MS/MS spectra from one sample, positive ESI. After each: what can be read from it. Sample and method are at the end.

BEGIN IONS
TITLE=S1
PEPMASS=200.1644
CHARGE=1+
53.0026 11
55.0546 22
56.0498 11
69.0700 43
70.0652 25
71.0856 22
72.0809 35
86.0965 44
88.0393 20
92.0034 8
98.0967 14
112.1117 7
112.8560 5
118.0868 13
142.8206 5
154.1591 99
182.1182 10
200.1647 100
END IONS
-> C11H22NO2+; most likely C11H21NO2 as [M+H]+. No structure assigned. Eluted at 10.4 min. CE 53.
Assigned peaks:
53.0026 = C3HO+
55.0546 = C4H7+
56.0498 = C3H6N+
69.0700 = C5H9+
70.0652 = C4H8N+
71.0856 = C5H11+
72.0809 = C4H10N+
86.0965 = C5H12N+
88.0393 = C3H6NO2+
98.0967 = C6H12N+
112.1117 = C7H14N+
118.0868 = C5H12NO2+
154.1591 = C10H20N+
200.1647 = C11H22NO2+ precursor

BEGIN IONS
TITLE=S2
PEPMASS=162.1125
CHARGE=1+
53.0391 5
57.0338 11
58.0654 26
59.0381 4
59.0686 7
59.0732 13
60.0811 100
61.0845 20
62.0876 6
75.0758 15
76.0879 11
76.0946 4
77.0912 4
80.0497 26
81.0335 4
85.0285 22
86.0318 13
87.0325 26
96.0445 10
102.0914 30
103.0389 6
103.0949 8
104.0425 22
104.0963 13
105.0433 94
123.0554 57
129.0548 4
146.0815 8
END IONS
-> The ion is C7H16NO3+. Likely class: Organonitrogen compounds. Eluted at 10.4 min. CE 53.
Assigned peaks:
53.0391 = C4H5+
57.0338 = C3H5O+
58.0654 = C3H8N+
60.0811 = C3H10N+
80.0497 = C5H6N+
81.0335 = C5H5O+
85.0285 = C4H5O2+
96.0445 = C5H6NO+
102.0914 = C5H12NO+
103.0389 = C4H7O3+
146.0815 = C6H12NO3+

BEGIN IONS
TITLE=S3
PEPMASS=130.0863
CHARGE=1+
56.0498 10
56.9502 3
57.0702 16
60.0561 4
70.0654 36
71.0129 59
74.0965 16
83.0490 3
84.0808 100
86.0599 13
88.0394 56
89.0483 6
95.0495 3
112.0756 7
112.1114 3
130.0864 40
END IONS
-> C6H12NO2+; most likely C6H11NO2 as [M+H]+. No structure assigned. Likely class: Carboxylic acids and derivatives. Eluted at 10.4 min. CE 53.
Assigned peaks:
56.0498 = C3H6N+
57.0702 = C4H9+
70.0654 = C4H8N+
71.0129 = C3H3O2+
74.0965 = C4H12N+
84.0808 = C5H10N+
86.0599 = C4H8NO+
88.0394 = C3H6NO2+
112.0756 = C6H10NO+
130.0864 = C6H12NO2+ precursor
Structure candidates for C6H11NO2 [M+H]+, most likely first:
Pipecolic acid, O=C(O)C1CCCCN1 (0.33)
2-iminohexanoic acid, CCCCC(=N)C(=O)O (0.04)
none of these (0.63)

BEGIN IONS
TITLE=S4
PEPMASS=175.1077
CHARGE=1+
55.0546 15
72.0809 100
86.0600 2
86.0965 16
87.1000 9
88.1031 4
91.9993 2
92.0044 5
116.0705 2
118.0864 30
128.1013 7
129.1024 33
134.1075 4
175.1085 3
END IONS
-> Unknown. Eluted at 10.4 min. CE 53.

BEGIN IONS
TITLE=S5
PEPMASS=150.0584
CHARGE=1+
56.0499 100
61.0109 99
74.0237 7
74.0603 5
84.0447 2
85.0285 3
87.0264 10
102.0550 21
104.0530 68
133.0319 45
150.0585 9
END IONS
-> Neutral formula C5H11NO2S ([M+H]+); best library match Methionine, SMILES CSCCC(N)C(=O)O. Compound class: Organic acids and derivatives / Carboxylic acids and derivatives. Eluted at 10.5 min. CE 53.
Assigned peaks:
56.0499 = C3H6N+
61.0109 = C2H5S+
74.0237 = C2H4NO2+
74.0603 = C3H8NO+
84.0447 = C4H6NO+
85.0285 = C4H5O2+
87.0264 = C4H7S+
102.0550 = C4H8NO2+
104.0530 = C4H10NS+
133.0319 = C5H9O2S+
150.0585 = C5H12NO2S+ precursor

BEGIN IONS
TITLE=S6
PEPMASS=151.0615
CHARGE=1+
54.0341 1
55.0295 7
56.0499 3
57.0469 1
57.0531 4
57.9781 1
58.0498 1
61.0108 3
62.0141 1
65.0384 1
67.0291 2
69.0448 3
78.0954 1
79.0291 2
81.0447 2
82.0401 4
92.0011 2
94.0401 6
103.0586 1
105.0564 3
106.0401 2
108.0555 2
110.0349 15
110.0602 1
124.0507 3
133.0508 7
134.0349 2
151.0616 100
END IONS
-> The ion is C6H7N4O+. Likely class: Imidazopyrimidines. Eluted at 10.5 min. CE 53.
Assigned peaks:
54.0341 = C3H4N+
55.0295 = C2H3N2+
56.0499 = C3H6N+
67.0291 = C3H3N2+
69.0448 = C3H5N2+
79.0291 = C4H3N2+
81.0447 = C4H5N2+
82.0401 = C3H4N3+
92.0011 = C4N2O+•
94.0401 = C4H4N3+
106.0401 = C5H4N3+
108.0555 = C5H6N3+
110.0349 = C4H4N3O+
124.0507 = C5H6N3O+
133.0508 = C6H5N4+
134.0349 = C6H4N3O+
151.0616 = C6H7N4O+ precursor

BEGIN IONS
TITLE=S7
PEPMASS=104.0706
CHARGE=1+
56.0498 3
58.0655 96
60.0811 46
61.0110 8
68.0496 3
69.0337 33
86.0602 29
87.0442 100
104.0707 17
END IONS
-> C4H10NO2+; most likely C4H9NO2 as [M+H]+. No structure assigned. Eluted at 10.6 min. CE 53.
Assigned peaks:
58.0655 = C3H8N+
60.0811 = C3H10N+
69.0337 = C4H5O+
86.0602 = C4H8NO+
87.0442 = C4H7O2+
104.0707 = C4H10NO2+ precursor

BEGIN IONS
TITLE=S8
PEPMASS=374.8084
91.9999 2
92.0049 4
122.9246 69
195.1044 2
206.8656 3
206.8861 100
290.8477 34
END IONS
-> No annotation. Eluted at 10.6 min. CE 53.

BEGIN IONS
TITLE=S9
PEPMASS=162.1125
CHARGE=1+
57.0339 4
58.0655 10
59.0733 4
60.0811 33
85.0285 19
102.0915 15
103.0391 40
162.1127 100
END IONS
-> The ion is C7H16NO3+. Likely class: Organonitrogen compounds. Eluted at 10.7 min. CE 53.
Assigned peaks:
57.0339 = C3H5O+
58.0655 = C3H8N+
60.0811 = C3H10N+
85.0285 = C4H5O2+
102.0915 = C5H12NO+
103.0391 = C4H7O3+
162.1127 = C7H16NO3+ precursor

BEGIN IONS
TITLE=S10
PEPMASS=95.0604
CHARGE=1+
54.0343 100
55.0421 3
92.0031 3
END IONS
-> The ion is C5H7N2+. Eluted at 10.7 min. CE 53.
Assigned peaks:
54.0343 = C3H4N+

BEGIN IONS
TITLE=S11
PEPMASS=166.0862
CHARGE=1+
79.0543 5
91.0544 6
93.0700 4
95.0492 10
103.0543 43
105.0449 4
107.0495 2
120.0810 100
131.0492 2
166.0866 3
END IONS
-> Level 2: Phenylalanine | C9H11NO2 | [M+H]+ | NC(Cc1ccccc1)C(=O)O. Belongs to Organic acids and derivatives > Carboxylic acids and derivatives. Eluted at 10.7 min. CE 53.
Assigned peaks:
79.0543 = C6H7+ (piece *c1ccccc1)
91.0544 = C7H7+ benzyl/tropylium
93.0700 = C7H9+ (piece *Cc1ccccc1)
95.0492 = C6H7O+
103.0543 = C8H7+
107.0495 = C7H7O+
120.0810 = C8H10N+ phenylalanine immonium
166.0866 = C9H12NO2+ precursor

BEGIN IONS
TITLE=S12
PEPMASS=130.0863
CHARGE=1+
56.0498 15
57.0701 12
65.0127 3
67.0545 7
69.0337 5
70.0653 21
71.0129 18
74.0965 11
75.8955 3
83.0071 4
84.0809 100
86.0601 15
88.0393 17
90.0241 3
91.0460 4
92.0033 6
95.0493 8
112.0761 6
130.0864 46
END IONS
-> C6H12NO2+; most likely C6H11NO2 as [M+H]+. No structure assigned. Likely class: Carboxylic acids and derivatives. Eluted at 10.7 min. CE 53.
Assigned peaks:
56.0498 = C3H6N+
57.0701 = C4H9+
67.0545 = C5H7+
69.0337 = C4H5O+
70.0653 = C4H8N+
71.0129 = C3H3O2+
74.0965 = C4H12N+
84.0809 = C5H10N+
86.0601 = C4H8NO+
88.0393 = C3H6NO2+
95.0493 = C6H7O+
112.0761 = C6H10NO+
130.0864 = C6H12NO2+ precursor
Structure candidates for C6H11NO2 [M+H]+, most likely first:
Pipecolic acid, O=C(O)C1CCCCN1 (0.33)
2-iminohexanoic acid, CCCCC(=N)C(=O)O (0.04)
none of these (0.63)

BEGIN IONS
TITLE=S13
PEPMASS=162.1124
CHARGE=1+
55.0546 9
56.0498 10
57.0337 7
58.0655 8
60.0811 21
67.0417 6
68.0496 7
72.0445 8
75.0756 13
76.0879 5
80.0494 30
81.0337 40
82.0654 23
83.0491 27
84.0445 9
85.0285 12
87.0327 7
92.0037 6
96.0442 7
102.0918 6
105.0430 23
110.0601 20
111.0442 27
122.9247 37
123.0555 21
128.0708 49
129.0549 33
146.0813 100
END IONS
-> The ion is C7H16NO3+. Eluted at 10.7 min. CE 53.
Assigned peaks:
55.0546 = C4H7+
56.0498 = C3H6N+
57.0337 = C3H5O+
58.0655 = C3H8N+
60.0811 = C3H10N+
68.0496 = C4H6N+
72.0445 = C3H6NO+
80.0494 = C5H6N+
81.0337 = C5H5O+
82.0654 = C5H8N+
83.0491 = C5H7O+
84.0445 = C4H6NO+
85.0285 = C4H5O2+
96.0442 = C5H6NO+
102.0918 = C5H12NO+
110.0601 = C6H8NO+
128.0708 = C6H10NO2+
146.0813 = C6H12NO3+

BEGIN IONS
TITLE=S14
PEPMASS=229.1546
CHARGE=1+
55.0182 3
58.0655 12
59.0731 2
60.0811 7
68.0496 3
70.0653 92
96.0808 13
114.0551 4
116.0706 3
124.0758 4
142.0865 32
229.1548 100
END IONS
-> The ion is C11H21N2O3+. Likely class: Carboxylic acids and derivatives. Eluted at 10.7 min. CE 53.
Assigned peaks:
58.0655 = C3H8N+
60.0811 = C3H10N+
70.0653 = C4H8N+
96.0808 = C6H10N+
114.0551 = C5H8NO2+
142.0865 = C7H12NO2+
229.1548 = C11H21N2O3+ precursor
Structure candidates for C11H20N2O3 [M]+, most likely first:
Tmap, CC(C(=O)N1CCCC1C(=O)[O-])[N+](C)(C)C (0.30)
none of these (0.70)

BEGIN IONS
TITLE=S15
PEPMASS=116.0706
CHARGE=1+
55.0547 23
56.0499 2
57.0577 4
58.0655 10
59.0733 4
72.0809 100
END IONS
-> The ion is C5H10NO2+. Eluted at 10.9 min. CE 53.
Assigned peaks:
55.0547 = C4H7+
58.0655 = C3H8N+
72.0809 = C4H10N+

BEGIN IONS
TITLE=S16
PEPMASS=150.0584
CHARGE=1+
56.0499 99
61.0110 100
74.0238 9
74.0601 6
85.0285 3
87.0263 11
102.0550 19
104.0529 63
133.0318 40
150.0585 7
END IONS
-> Putatively Methionine (C5H11NO2S, [M+H]+): CSCCC(N)C(=O)O. Belongs to Carboxylic acids and derivatives. Eluted at 10.9 min. CE 53.
Assigned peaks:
56.0499 = C3H6N+
61.0110 = C2H5S+
74.0238 = C2H4NO2+
74.0601 = C3H8NO+
85.0285 = C4H5O2+
87.0263 = C4H7S+
102.0550 = C4H8NO2+
104.0529 = C4H10NS+
133.0318 = C5H9O2S+
150.0585 = C5H12NO2S+ precursor

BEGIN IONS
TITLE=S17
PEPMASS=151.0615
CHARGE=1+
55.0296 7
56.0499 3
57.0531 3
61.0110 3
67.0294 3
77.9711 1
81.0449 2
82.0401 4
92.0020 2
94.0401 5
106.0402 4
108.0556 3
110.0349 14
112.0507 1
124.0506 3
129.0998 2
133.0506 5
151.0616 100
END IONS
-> The ion is C6H7N4O+. Likely class: Imidazopyrimidines. Eluted at 10.9 min. CE 53.
Assigned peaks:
55.0296 = C2H3N2+
56.0499 = C3H6N+
67.0294 = C3H3N2+
81.0449 = C4H5N2+
82.0401 = C3H4N3+
94.0401 = C4H4N3+
106.0402 = C5H4N3+
108.0556 = C5H6N3+
110.0349 = C4H4N3O+
112.0507 = C4H6N3O+
124.0506 = C5H6N3O+
133.0506 = C6H5N4+
151.0616 = C6H7N4O+ precursor

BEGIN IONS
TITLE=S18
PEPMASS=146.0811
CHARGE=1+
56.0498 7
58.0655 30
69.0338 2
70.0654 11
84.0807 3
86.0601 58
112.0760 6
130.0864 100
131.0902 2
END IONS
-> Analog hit: 1-Acetylpiperidine-4-carboxylic acid | CC(=O)N1CCC(C(=O)O)CC1 | [M+H]+ | delta -26.0157 | -C2H2. Ion C6H12NO3+, neutral C6H11NO3. The link is tentative. Eluted at 11.0 min. CE 53.
Assigned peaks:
56.0498 = C3H6N+
58.0655 = C3H8N+
69.0338 = C4H5O+
84.0807 = C5H10N+
86.0601 = C4H8NO+

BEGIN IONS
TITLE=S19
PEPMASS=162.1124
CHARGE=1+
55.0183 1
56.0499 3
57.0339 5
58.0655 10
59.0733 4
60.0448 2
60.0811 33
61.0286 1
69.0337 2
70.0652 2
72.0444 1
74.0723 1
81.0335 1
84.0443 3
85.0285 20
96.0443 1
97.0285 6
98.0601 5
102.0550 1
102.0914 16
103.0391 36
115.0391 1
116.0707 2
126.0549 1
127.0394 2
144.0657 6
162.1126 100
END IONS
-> The ion is C7H16NO3+. Likely class: Organonitrogen compounds. Eluted at 11.1 min. CE 53.
Assigned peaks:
56.0499 = C3H6N+
57.0339 = C3H5O+
58.0655 = C3H8N+
60.0448 = C2H6NO+
60.0811 = C3H10N+
69.0337 = C4H5O+
70.0652 = C4H8N+
72.0444 = C3H6NO+
84.0443 = C4H6NO+
85.0285 = C4H5O2+
98.0601 = C5H8NO+
102.0914 = C5H12NO+
103.0391 = C4H7O3+
116.0707 = C5H10NO2+
162.1126 = C7H16NO3+ precursor

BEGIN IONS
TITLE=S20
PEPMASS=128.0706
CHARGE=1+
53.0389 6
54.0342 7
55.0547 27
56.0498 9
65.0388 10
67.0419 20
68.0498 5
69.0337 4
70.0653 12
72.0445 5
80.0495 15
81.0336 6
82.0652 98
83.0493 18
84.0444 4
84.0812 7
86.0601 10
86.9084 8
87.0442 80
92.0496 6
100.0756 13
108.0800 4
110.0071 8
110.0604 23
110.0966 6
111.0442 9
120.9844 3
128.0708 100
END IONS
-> The ion is C6H10NO2+. Eluted at 11.1 min. CE 53.
Assigned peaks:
53.0389 = C4H5+
54.0342 = C3H4N+
55.0547 = C4H7+
56.0498 = C3H6N+
65.0388 = C5H5+
68.0498 = C4H6N+
69.0337 = C4H5O+
70.0653 = C4H8N+
72.0445 = C3H6NO+
80.0495 = C5H6N+
81.0336 = C5H5O+
82.0652 = C5H8N+
83.0493 = C5H7O+
84.0444 = C4H6NO+
84.0812 = C5H10N+
86.0601 = C4H8NO+
87.0442 = C4H7O2+
92.0496 = C6H6N+
100.0756 = C5H10NO+
110.0604 = C6H8NO+
111.0442 = C6H7O2+
128.0708 = C6H10NO2+ precursor

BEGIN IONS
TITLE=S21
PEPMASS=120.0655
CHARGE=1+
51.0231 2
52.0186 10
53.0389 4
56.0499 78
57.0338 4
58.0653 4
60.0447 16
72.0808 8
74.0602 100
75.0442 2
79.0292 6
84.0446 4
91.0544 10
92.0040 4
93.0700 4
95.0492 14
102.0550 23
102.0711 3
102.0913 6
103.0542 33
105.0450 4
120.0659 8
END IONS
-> C4H10NO3+; most likely C4H9NO3 as [M+H]+. No structure assigned. Likely class: Carboxylic acids and derivatives. Eluted at 11.1 min. CE 53.
Assigned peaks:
52.0186 = C3H2N+
56.0499 = C3H6N+
57.0338 = C3H5O+
58.0653 = C3H8N+
60.0447 = C2H6NO+
74.0602 = C3H8NO+
84.0446 = C4H6NO+
102.0550 = C4H8NO2+
120.0659 = C4H10NO3+ precursor
Structure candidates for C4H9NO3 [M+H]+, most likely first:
threonine, CC(O)C(N)C(=O)O (0.15)
none of these (0.85)

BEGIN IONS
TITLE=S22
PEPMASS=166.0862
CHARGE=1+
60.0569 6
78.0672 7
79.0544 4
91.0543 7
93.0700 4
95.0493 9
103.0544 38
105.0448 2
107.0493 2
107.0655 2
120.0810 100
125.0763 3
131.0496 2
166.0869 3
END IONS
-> C9H11NO2, seen as [M+H]+. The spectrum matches Phenylalanine, NC(Cc1ccccc1)C(=O)O (MSI level 2). Class: Organic acids and derivatives / Carboxylic acids and derivatives. Eluted at 11.1 min. CE 53.
Assigned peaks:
79.0544 = C6H7+ (piece *c1ccccc1)
91.0543 = C7H7+ benzyl/tropylium
93.0700 = C7H9+ (piece *Cc1ccccc1)
95.0493 = C6H7O+
103.0544 = C8H7+
107.0493 = C7H7O+
120.0810 = C8H10N+ phenylalanine immonium
166.0869 = C9H12NO2+ precursor

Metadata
Sample origin: Mus musculus
Instrument: Thermo Q Exactive Orbitrap
Treatment: vehicle (saline)
Material: duodenum intestinal content
Time: 4 h after injection
Sample: treatment group: Vehicle; chromatography: HILIC; Merck SeQuant ZIC-HILIC (150 x 2.1 mm, 5 µm); sample source: Intestinal content
Dataset: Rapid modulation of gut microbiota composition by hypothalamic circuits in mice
